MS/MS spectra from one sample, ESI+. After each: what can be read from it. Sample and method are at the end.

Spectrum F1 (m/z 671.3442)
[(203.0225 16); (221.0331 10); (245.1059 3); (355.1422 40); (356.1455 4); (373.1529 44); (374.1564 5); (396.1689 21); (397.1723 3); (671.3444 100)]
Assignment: Unassigned. It comes off at 5.1 min.

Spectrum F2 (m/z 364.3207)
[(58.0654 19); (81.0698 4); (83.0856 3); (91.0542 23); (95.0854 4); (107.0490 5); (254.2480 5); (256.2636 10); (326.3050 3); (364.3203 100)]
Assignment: Ion formula C23H42NO2+; adduct and structure open. Class: Benzene and substituted derivatives. It comes off at 5.3 min.
Annotated peaks: 58.0654 C3H8N+; 81.0698 C6H9+; 83.0856 C6H11+; 91.0542 C7H7+; 95.0854 C7H11+; 107.0490 C7H7O+; 254.2480 C16H32NO+; 256.2636 C16H34NO+; 326.3050 C20H40NO2+ (C3H2 lost); 364.3203 precursor

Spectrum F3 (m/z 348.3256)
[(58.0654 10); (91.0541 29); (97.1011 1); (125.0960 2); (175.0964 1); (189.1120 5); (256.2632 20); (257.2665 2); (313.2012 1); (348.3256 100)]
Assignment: Ion formula C23H42NO+; adduct and structure open. Class: Benzene and substituted derivatives. It comes off at 5.2 min.
Annotated peaks: 58.0654 C3H8N+; 91.0541 C7H7+; 97.1011 C7H13+; 125.0960 C8H13O+; 256.2632 C16H34NO+ (C7H8 lost); 348.3256 precursor

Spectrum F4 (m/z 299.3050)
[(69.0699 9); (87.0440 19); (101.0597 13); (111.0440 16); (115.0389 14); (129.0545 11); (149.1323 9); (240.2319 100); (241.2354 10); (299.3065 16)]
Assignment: Ion C18H39N2O+, likely [M]+ of C18H39N2O; structure open. It comes off at 5.2 min.
Annotated peaks: 69.0699 C5H9+; 149.1323 C11H17+; 240.2319 C15H30NO+ (C3H9N lost); 299.3065 precursor
Possible structures for C18H39N2O [M]+ (probability): 0.43 3-(dodecanoylamino)propyl-trimethylazanium, CCCCCCCCCCCC(=O)NCCC[N+](C)(C)C; 0.57 none of these

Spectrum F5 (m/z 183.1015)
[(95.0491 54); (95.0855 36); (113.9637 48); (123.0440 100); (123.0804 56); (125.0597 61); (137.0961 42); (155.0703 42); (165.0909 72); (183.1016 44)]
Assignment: Ion formula C10H15O3+; adduct and structure open. It comes off at 5.0 min.
Annotated peaks: 95.0491 C6H7O+ (C4H8O2 lost); 95.0855 C7H11+ (C3H4O3 lost); 123.0440 C7H7O2+ (C3H8O lost); 123.0804 C8H11O+ (C2H4O2 lost); 125.0597 C7H9O2+ (C3H6O lost); 137.0961 C9H13O+ (CH2O2 lost); 155.0703 C8H11O3+ (C2H4 lost); 165.0909 C10H13O2+ (H2O lost); 183.1016 precursor

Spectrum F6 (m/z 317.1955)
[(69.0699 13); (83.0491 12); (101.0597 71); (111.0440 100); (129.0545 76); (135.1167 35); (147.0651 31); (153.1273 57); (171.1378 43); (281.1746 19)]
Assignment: Ion C16H29O6+, likely [M+H]+ of C16H28O6; structure open. It comes off at 5.0 min.
Annotated peaks: 69.0699 C5H9+; 83.0491 C5H7O+; 101.0597 C5H9O2+; 111.0440 C6H7O2+; 129.0545 C6H9O3+; 135.1167 C10H15+; 147.0651 C6H11O4+; 153.1273 C10H17O+; 171.1378 C10H19O2+; 281.1746 C16H25O4+ (2 H2O lost)

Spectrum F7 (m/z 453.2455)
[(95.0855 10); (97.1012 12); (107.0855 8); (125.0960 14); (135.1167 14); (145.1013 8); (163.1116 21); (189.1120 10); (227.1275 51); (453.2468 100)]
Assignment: Ion formula C22H38NaO8+; adduct and structure open. This ion alone may not settle the call. It comes off at 5.3 min.
Annotated peaks: 95.0855 C7H11+; 97.1012 C7H13+; 107.0855 C8H11+; 125.0960 C8H13O+; 135.1167 C10H15+; 145.1013 C11H13+; 163.1116 C11H15O+; 189.1120 C9H17O4+; 227.1275 C12H19O4+; 453.2468 precursor

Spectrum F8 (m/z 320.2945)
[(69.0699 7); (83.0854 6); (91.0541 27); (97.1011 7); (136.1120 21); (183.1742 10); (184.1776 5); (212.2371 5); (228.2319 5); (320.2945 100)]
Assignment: Ion formula C21H38NO+; adduct and structure open. Class: Benzene and substituted derivatives. It comes off at 5.3 min.
Annotated peaks: 69.0699 C5H9+; 83.0854 C6H11+; 91.0541 C7H7+; 97.1011 C7H13+; 136.1120 C9H14N+; 183.1742 C12H23O+; 212.2371 C14H30N+; 228.2319 C14H30NO+ (C7H8 lost); 320.2945 precursor

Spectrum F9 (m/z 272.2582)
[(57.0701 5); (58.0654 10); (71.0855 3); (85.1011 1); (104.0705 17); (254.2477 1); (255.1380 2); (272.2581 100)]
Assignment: Ion formula C16H34NO2+; adduct and structure open. Class: Carboxylic acids and derivatives. It comes off at 5.4 min.
Annotated peaks: 57.0701 C4H9+; 58.0654 C3H8N+; 71.0855 C5H11+; 85.1011 C6H13+; 104.0705 C4H10NO2+; 272.2581 precursor

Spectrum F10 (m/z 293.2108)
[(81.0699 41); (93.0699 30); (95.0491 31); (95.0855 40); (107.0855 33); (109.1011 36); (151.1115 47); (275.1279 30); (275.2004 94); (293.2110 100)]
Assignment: Ion formula C18H29O3+; adduct and structure open. Class: Fatty Acyls. It comes off at 5.4 min.
Annotated peaks: 81.0699 C6H9+; 93.0699 C7H9+; 95.0491 C6H7O+; 95.0855 C7H11+; 107.0855 C8H11+; 109.1011 C8H13+; 151.1115 C10H15O+; 275.2004 C18H27O2+ (H2O lost); 293.2110 precursor

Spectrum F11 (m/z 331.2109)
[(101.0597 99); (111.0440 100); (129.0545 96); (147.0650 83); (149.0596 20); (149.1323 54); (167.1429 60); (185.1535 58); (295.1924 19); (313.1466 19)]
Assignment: Ion C17H31O6+, likely [M+H]+ of C17H30O6; structure open. It comes off at 5.4 min.
Annotated peaks: 101.0597 C5H9O2+; 111.0440 C6H7O2+; 129.0545 C6H9O3+; 147.0650 C6H11O4+; 149.0596 C9H9O2+; 149.1323 C11H17+; 167.1429 C11H19O+; 185.1535 C11H21O2+
Possible structures for C17H30O6 [M+H]+ (probability): 0.08 O=C(O)CCCCCCCCCCOC(=O)CCCCC(=O)O (in silico); 0.03 CCCCCCCCC(CC(=O)O)OC(=O)CCCCC(=O)O (in silico); 0.89 none of these

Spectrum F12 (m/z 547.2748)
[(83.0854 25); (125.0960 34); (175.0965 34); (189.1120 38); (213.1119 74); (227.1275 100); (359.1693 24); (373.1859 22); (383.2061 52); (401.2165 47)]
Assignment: Tentative composition C26H43O12+. This ion alone may not settle the call. It comes off at 5.1 min.
Annotated peaks: 83.0854 C6H11+; 125.0960 C8H13O+; 175.0965 C8H15O4+; 189.1120 C9H17O4+; 213.1119 C11H17O4+; 227.1275 C12H19O4+; 359.1693 C17H27O8+; 373.1859 C18H29O8+; 383.2061 C20H31O7+; 401.2165 C20H33O8+

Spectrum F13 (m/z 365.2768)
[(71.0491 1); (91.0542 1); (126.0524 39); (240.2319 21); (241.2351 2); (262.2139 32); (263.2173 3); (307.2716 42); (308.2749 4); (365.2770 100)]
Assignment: [M+Na]+ of C19H38N2O3: Lauramidopropyl betaine, CCCCCCCCCCCC(=O)NCCC[N+](C)(C)CC(=O)[O-], or an isomer much like it. Class: Carboxylic acids and derivatives. It comes off at 5.1 min.
Annotated peaks: 126.0524 C4H9NNaO2+; 240.2319 C15H30NO+; 262.2139 C15H29NNaO+; 307.2716 C17H36N2NaO+ (C2H2O2 lost); 365.2770 precursor
Possible structures for C19H38N2O3 [M+Na]+ (probability): 0.93 Lauramidopropyl betaine, CCCCCCCCCCCC(=O)NCCC[N+](C)(C)CC(=O)[O-]; 0.07 none of these

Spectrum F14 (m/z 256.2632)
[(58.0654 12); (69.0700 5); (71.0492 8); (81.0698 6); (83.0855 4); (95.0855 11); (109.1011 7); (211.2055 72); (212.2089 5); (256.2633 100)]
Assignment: Ion formula C16H34NO+; adduct and structure open. It comes off at 5.4 min.
Annotated peaks: 58.0654 C3H8N+; 69.0700 C5H9+; 71.0492 C4H7O+; 81.0698 C6H9+; 83.0855 C6H11+; 95.0855 C7H11+; 109.1011 C8H13+; 211.2055 C14H27O+ (C2H7N lost); 256.2633 precursor

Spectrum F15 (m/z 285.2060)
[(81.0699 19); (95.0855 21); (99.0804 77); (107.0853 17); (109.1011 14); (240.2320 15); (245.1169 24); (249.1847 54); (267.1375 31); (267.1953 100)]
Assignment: Ion C16H29O4+, likely [M+H]+ of C16H28O4; structure open. It comes off at 5.4 min.
Annotated peaks: 81.0699 C6H9+; 95.0855 C7H11+; 99.0804 C6H11O+; 107.0853 C8H11+; 109.1011 C8H13+; 249.1847 C16H25O2+ (2 H2O lost); 267.1953 C16H27O3+ (H2O lost)

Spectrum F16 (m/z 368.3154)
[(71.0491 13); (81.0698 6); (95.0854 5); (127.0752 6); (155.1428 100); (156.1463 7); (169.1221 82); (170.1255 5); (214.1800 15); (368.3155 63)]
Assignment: Ion formula C22H42NO3+; adduct and structure open. It comes off at 4.9 min.
Annotated peaks: 71.0491 C4H7O+; 81.0698 C6H9+; 95.0854 C7H11+; 127.0752 C7H11O2+; 155.1428 C10H19O+; 169.1221 C10H17O2+; 214.1800 C12H24NO2+; 368.3155 precursor

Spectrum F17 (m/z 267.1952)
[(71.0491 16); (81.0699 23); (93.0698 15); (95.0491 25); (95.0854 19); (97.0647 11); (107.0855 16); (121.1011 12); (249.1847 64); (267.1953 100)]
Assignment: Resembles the [M+H-2H2O]+ spectrum of FA 18:2;O3 (m/z 293.2111); the precursor differs by -C2H2. Ion formula C16H27O3+. The formula is firmer than the structure. Possibly an in-source product of F15. It comes off at 5.3 min.
Annotated peaks: 71.0491 C4H7O+; 81.0699 C6H9+; 93.0698 C7H9+; 95.0491 C6H7O+; 95.0854 C7H11+; 97.0647 C6H9O+; 107.0855 C8H11+; 121.1011 C9H13+; 249.1847 C16H25O2+ (H2O lost); 267.1953 precursor

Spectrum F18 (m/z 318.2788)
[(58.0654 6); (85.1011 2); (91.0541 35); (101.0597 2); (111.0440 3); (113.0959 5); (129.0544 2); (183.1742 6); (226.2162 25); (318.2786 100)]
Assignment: Ion formula C21H36NO+; adduct and structure open. Class: Benzene and substituted derivatives. It comes off at 5.1 min.
Annotated peaks: 58.0654 C3H8N+; 85.1011 C6H13+; 91.0541 C7H7+; 113.0959 C7H13O+; 183.1742 C12H23O+; 226.2162 C14H28NO+ (C7H8 lost); 318.2786 precursor

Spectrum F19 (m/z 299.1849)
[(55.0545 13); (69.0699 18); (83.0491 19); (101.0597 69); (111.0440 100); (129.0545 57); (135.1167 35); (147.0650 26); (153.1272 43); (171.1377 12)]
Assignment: Ion formula C16H27O5+; adduct and structure open. It comes off at 5.1 min.
Annotated peaks: 55.0545 C4H7+; 69.0699 C5H9+; 83.0491 C5H7O+; 101.0597 C5H9O2+; 111.0440 C6H7O2+; 129.0545 C6H9O3+; 135.1167 C10H15+; 147.0650 C6H11O4+; 153.1272 C10H17O+; 171.1377 C10H19O2+

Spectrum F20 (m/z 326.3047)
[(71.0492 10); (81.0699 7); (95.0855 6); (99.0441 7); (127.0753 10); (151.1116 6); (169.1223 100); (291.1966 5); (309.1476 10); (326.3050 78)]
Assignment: Ion formula C20H40NO2+; adduct and structure open. It comes off at 5.0 min.
Annotated peaks: 71.0492 C4H7O+; 81.0699 C6H9+; 95.0855 C7H11+; 99.0441 C5H7O2+; 127.0753 C7H11O2+; 151.1116 C10H15O+; 169.1223 C10H17O2+; 326.3050 precursor

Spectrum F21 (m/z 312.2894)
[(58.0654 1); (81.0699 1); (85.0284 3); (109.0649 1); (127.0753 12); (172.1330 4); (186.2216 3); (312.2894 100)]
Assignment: Ion C19H38NO2+, likely [M]+ of C19H38NO2; structure open. It comes off at 5.0 min.
Annotated peaks: 58.0654 C3H8N+; 81.0699 C6H9+; 85.0284 C4H5O2+; 109.0649 C7H9O+; 127.0753 C7H11O2+; 172.1330 C9H18NO2+; 186.2216 C12H28N+; 312.2894 precursor

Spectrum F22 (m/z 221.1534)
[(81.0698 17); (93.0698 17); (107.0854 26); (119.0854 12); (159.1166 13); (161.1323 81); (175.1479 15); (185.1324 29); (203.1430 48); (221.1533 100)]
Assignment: Ion formula C14H21O2+; adduct and structure open. It comes off at 5.2 min.
Annotated peaks: 81.0698 C6H9+; 93.0698 C7H9+; 107.0854 C8H11+; 119.0854 C9H11+; 159.1166 C12H15+ (C2H6O2 lost); 161.1323 C12H17+ (C2H4O2 lost); 175.1479 C13H19+ (CH2O2 lost); 185.1324 C14H17+ (2 H2O lost); 203.1430 C14H19O+ (H2O lost); 221.1533 precursor

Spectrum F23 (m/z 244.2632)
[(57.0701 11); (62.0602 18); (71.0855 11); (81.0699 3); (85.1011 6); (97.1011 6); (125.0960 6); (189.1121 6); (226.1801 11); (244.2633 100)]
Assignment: Ion C15H34NO+, likely [M+H]+ of C15H33NO; structure open. It comes off at 5.3 min.
Annotated peaks: 57.0701 C4H9+; 62.0602 C2H8NO+; 71.0855 C5H11+; 81.0699 C6H9+; 85.1011 C6H13+; 97.1011 C7H13+; 244.2633 precursor
Possible structures for C15H33NO [M+H]+ (probability): 0.23 2-(tridecan-2-ylamino)ethanol, CCCCCCCCCCCC(C)NCCO; 0.77 none of these

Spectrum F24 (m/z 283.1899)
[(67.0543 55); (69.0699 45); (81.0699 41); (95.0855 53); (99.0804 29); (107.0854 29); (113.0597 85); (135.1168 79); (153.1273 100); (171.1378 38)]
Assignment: Ion formula C16H27O4+; adduct and structure open. It comes off at 5.4 min.
Annotated peaks: 67.0543 C5H7+; 69.0699 C5H9+; 81.0699 C6H9+; 95.0855 C7H11+; 99.0804 C6H11O+; 107.0854 C8H11+; 113.0597 C6H9O2+; 135.1168 C10H15+; 153.1273 C10H17O+; 171.1378 C10H19O2+

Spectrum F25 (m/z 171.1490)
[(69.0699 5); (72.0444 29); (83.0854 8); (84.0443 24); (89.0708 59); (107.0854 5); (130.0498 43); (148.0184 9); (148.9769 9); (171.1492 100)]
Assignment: Ion C9H19N2O+, likely [M+H]+ of C9H18N2O; structure open. It comes off at 5.1 min.
Annotated peaks: 69.0699 C5H9+; 72.0444 C3H6NO+ (C6H13N lost); 83.0854 C6H11+ (C3H8N2O lost); 84.0443 C4H6NO+ (C5H13N lost); 89.0708 C3H9N2O+ (C6H10 lost); 107.0854 C8H11+ (CH8N2O lost); 171.1492 precursor
Possible structures for C9H18N2O [M+H]+ (probability): 0.14 3-Cyclohexyl-1,1-dimethylurea, CN(C)C(=O)NC1CCCCC1; 0.86 none of these

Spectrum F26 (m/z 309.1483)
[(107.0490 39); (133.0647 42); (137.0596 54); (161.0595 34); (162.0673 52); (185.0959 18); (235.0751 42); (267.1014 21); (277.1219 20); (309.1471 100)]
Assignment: Ion formula C20H21O3+; adduct and structure open. It comes off at 5.3 min.
Annotated peaks: 107.0490 C7H7O+; 133.0647 C9H9O+; 137.0596 C8H9O2+; 161.0595 C10H9O2+; 162.0673 C10H10O2+•; 185.0959 C13H13O+; 235.0751 C16H11O2+ (C4H10O lost); 267.1014 C17H15O3+ (C3H6 lost); 277.1219 C19H17O2+ (CH4O lost); 309.1471 precursor

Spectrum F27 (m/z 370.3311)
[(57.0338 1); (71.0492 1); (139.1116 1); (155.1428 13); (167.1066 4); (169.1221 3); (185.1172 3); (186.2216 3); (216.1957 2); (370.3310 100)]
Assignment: Tentative composition C22H44NO3+. It comes off at 5.3 min.
Annotated peaks: 57.0338 C3H5O+; 71.0492 C4H7O+; 139.1116 C9H15O+; 155.1428 C10H19O+; 167.1066 C10H15O2+; 169.1221 C10H17O2+; 185.1172 C10H17O3+; 186.2216 C12H28N+; 216.1957 C12H26NO2+; 370.3310 precursor

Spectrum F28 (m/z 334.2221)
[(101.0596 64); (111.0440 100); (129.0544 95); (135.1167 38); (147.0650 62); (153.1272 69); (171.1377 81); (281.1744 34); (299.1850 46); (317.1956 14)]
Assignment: Ion C16H32NO6+, likely [M+NH4]+ of C16H28O6; structure open. It comes off at 5.1 min.
Annotated peaks: 101.0596 C5H9O2+; 111.0440 C6H7O2+; 129.0544 C6H9O3+; 135.1167 C10H15+; 147.0650 C6H11O4+; 153.1272 C10H17O+; 171.1377 C10H19O2+; 281.1744 C16H25O4+ (2 H2O + NH3 lost); 299.1850 C16H27O5+ (H2O + NH3 lost); 317.1956 C16H29O6+ (NH3 lost)
Possible structures for C16H28O6 [M+NH4]+ (probability): 0.17 O=C(O)CCCCCCCCCOC(=O)CCCCC(=O)O (in silico); 0.83 none of these

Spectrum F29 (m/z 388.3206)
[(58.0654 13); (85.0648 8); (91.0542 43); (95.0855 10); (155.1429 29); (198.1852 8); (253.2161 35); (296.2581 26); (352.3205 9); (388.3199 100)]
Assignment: Ion C25H42NO2+, likely [M]+ of C25H42NO2; structure open. It comes off at 5.2 min.
Annotated peaks: 58.0654 C3H8N+; 85.0648 C5H9O+; 91.0542 C7H7+; 95.0855 C7H11+; 155.1429 C10H19O+; 198.1852 C12H24NO+; 253.2161 C16H29O2+; 296.2581 C18H34NO2+ (C7H8 lost); 388.3199 precursor

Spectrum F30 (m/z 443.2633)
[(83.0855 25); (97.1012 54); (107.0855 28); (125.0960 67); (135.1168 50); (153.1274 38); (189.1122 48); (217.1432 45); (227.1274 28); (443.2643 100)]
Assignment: Ion formula C23H39O8+; adduct and structure open. It comes off at 5.3 min.
Annotated peaks: 83.0855 C6H11+; 97.1012 C7H13+; 107.0855 C8H11+; 125.0960 C8H13O+; 135.1168 C10H15+; 153.1274 C10H17O+; 189.1122 C9H17O4+; 217.1432 C11H21O4+; 227.1274 C12H19O4+; 443.2643 precursor

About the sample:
Source given for the study: built environment
MS platform: Q Exactive
Sample metadata: surface location: water_fountain; extract: 50% ethanol; method: C18 positive ESI Q Exactive Plus; material: plastic surface swab; setting: research building
Title: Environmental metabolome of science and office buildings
